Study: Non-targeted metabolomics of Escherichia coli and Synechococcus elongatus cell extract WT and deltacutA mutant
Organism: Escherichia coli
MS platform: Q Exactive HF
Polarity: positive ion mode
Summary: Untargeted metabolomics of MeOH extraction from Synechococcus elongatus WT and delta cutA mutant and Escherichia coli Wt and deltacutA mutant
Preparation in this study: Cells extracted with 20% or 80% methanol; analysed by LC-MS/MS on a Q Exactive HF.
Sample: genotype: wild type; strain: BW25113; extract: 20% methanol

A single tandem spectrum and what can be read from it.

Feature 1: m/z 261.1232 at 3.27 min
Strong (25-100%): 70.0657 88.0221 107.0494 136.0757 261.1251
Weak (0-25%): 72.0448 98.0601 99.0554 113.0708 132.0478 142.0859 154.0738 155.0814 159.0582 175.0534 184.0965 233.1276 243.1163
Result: cyclo(tyrosyl-prolyl), O=C1NC(Cc2ccc(O)cc2)C(=O)N2CCCC12 or a close isomer (C14H16N2O3, [M+H]+). (p = 1.00).
Ranked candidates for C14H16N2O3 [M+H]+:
cyclo(tyrosyl-prolyl), O=C1NC(Cc2ccc(O)cc2)C(=O)N2CCCC12: 100%
not listed: 0%
Peaks:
261.1251: C14H17N2O3+ precursor
184.0965: C9H14NO3+ (C5H3N lost)
155.0814: C7H11N2O2+
154.0738: C7H10N2O2+•
142.0859: C7H12NO2+
136.0757: C8H10NO+
113.0708: C5H9N2O+
107.0494: C7H7O+
99.0554: C4H7N2O+
98.0601: C5H8NO+
72.0448: C3H6NO+
70.0657: C4H8N+
